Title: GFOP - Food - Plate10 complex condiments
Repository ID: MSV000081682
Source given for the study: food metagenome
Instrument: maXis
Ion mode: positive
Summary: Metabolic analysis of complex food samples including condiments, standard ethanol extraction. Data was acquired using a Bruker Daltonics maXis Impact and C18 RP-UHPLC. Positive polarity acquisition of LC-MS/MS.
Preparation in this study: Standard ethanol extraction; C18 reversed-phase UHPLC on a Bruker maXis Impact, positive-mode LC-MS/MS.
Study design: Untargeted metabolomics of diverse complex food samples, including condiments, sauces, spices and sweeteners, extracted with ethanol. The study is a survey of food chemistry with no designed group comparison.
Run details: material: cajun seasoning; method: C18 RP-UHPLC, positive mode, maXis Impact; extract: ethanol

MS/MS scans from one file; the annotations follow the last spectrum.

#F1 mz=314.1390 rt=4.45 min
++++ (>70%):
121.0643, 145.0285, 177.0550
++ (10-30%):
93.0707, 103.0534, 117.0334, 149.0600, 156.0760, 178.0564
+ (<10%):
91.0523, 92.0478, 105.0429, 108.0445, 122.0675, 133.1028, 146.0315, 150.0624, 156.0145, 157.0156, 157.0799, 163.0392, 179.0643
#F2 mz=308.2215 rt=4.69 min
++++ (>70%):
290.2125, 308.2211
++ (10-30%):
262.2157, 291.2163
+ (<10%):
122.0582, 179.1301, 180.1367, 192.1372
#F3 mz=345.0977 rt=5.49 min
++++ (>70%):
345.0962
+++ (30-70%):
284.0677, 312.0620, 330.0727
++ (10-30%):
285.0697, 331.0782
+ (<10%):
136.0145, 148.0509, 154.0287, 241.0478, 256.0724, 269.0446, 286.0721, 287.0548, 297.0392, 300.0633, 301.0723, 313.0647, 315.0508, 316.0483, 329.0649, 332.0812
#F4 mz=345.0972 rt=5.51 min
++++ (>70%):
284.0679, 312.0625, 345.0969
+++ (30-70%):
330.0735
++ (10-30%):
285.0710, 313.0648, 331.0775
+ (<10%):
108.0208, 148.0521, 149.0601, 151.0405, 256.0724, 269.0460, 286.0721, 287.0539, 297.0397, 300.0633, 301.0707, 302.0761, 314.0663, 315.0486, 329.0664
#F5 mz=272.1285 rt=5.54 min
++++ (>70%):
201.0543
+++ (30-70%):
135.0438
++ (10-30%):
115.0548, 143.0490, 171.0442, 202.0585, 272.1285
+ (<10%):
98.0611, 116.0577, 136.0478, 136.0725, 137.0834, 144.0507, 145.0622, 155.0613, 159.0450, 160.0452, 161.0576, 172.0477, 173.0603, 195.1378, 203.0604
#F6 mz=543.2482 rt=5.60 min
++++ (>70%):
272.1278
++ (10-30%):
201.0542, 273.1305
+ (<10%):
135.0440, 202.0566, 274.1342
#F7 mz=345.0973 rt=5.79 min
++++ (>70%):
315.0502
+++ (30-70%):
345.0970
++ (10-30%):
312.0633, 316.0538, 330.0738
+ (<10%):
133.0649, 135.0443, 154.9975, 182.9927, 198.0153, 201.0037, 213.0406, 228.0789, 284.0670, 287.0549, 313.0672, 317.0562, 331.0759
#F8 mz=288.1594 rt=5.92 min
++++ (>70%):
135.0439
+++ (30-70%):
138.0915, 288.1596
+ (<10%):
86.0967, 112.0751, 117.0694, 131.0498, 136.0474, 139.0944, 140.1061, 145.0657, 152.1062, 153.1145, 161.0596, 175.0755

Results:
F1 (314.1390): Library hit: feruloyltyramine; C18H19NO4; [M+H]+; COc1cc(C=CC(=O)NCCc2ccc(O)cc2)ccc1O. Class: Benzenoids > Phenols.
Assigned peaks: 93.0707 = C7H9+; 103.0534 = C8H7+; 117.0334 = C8H5O+ loss of C10H15NO3; 121.0643 = C8H9O+ (*CCc1ccc(O)cc1); 145.0285 = C9H5O2+ loss of C9H15NO2; 149.0600 = C9H9O2+ (*C=Cc1ccc(O)c(OC)c1); 163.0392 = C9H7O3+ caffeoyl acylium; 177.0550 = C10H9O3+ feruloyl acylium
F2 (308.2215): Ion C18H30NO3+, likely [M+H]+ of C18H29NO3; structure open.
Ranked candidates for C18H29NO3 [M+H]+: 1-hydroxy-12-(5-hydroxy-6-methylpyridin-2-yl)dodecan-6-one, Cc1nc(CCCCCCC(=O)CCCCCO)ccc1O 0.06; 12-(4-hydroxyanilino)dodecanoic acid, O=C(O)CCCCCCCCCCCNc1ccc(O)cc1 0.04; O=C(O)CC1(CN2CC3(CCCCC3)CC2=O)CCCCC1 0.03; not listed 0.87
Assigned peaks: 262.2157 = C17H28NO+ loss of CH2O2; 290.2125 = C18H28NO2+ loss of H2O; 308.2211 = C18H30NO3+ (precursor)
F3 (345.0977): Eupatorin, C18H16O7, [M+H]+, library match (level 2). SMILES COc1ccc(-c2cc(=O)c3c(O)c(OC)c(OC)cc3o2)cc1O. Belongs to Phenylpropanoids and polyketides > Flavonoids.
Assigned peaks: 269.0446 = C15H9O5+ loss of C3H8O2; 284.0677 = C16H12O5+•; 287.0548 = C15H11O6+ loss of C3H6O; 297.0392 = C16H9O6+ loss of C2H8O; 312.0620 = C17H12O6+•; 315.0508 = C16H11O7+ loss of C2H6; 329.0649 = C17H13O7+ loss of CH4; 330.0727 = C17H14O7+•; 345.0962 = C18H17O7+ (precursor)
F4 (345.0972): Ion C18H17O7+, likely [M+H]+ of C18H16O7; structure open. Class: Flavonoids.
Ranked candidates for C18H16O7 [M+H]+: Cirsilineol, COc1cc(-c2cc(=O)c3c(O)c(OC)c(OC)cc3o2)ccc1O 0.50; Eupatorin, COc1ccc(-c2cc(=O)c3c(O)c(OC)c(OC)cc3o2)cc1O 0.31; not listed 0.19
Assigned peaks: 149.0601 = C9H9O2+ loss of C9H8O5; 284.0679 = C16H12O5+•; 297.0397 = C16H9O6+ loss of C2H8O; 301.0707 = C16H13O6+ loss of C2H4O; 312.0625 = C17H12O6+•; 329.0664 = C17H13O7+ loss of CH4; 330.0735 = C17H14O7+•; 345.0969 = C18H17O7+ (precursor)
F5 (272.1285): [M+H]+ of Piperyline (C16H17NO3); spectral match. C1CCCN1C(=O)C=CC=Cc1ccc2c(c1)OCO2. Belongs to Organoheterocyclic compounds > Benzodioxoles.
Assigned peaks: 115.0548 = C9H7+ loss of C7H11NO3; 135.0438 = C8H7O2+ loss of C8H11NO; 143.0490 = C10H7O+ loss of C6H11NO2; 159.0450 = C10H7O2+ loss of C6H11NO; 171.0442 = C11H7O2+ loss of C5H11NO; 173.0603 = C11H9O2+ (*C=CC=Cc1ccc2c(c1)OCO2); 201.0543 = C12H9O3+ (*C(=O)C=CC=Cc1ccc2c(c1)OCO2); 272.1285 = C16H18NO3+ (precursor)
F6 (543.2482): Composition C32H35N2O6+; not identified further. Class: Benzodioxoles.
Assigned peaks: 135.0440 = C8H7O2+; 201.0542 = C12H9O3+; 272.1278 = C16H18NO3+
F7 (345.0973): Neutral formula C18H16O7 ([M+H]+); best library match Nevadensin, SMILES COc1ccc(-c2cc(=O)c3c(O)c(OC)c(O)c(OC)c3o2)cc1. Class: Phenylpropanoids and polyketides / Flavonoids.
Assigned peaks: 133.0649 = C9H9O+; 135.0443 = C8H7O2+; 201.0037 = C7H5O7+ loss of C11H12; 287.0549 = C15H11O6+ loss of C3H6O; 312.0633 = C17H12O6+•; 315.0502 = C16H11O7+ loss of C2H6; 330.0738 = C17H14O7+•; 345.0970 = C18H17O7+ (precursor)
F8 (288.1594): Piperanine, C17H21NO3, [M+H]+, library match (level 2). SMILES O=C(C=CCCc1ccc2c(c1)OCO2)N1CCCCC1. Class: Organoheterocyclic compounds / Benzodioxoles.
Assigned peaks: 117.0694 = C9H9+ loss of C8H13NO3; 131.0498 = C9H7O+ loss of C8H15NO2; 135.0439 = C8H7O2+ methylenedioxybenzyl or methoxybenzoyl; 138.0915 = C8H12NO+ (*C=CC(=O)N1CCCCC1); 140.1061 = C8H14NO+ (*C=CC(=O)N1CCCCC1); 152.1062 = C9H14NO+ (*CC=CC(=O)N1CCCCC1); 161.0596 = C10H9O2+ loss of C7H13NO; 175.0755 = C11H11O2+ (*C=CCCc1ccc2c(c1)OCO2); 288.1596 = C17H22NO3+ (precursor)
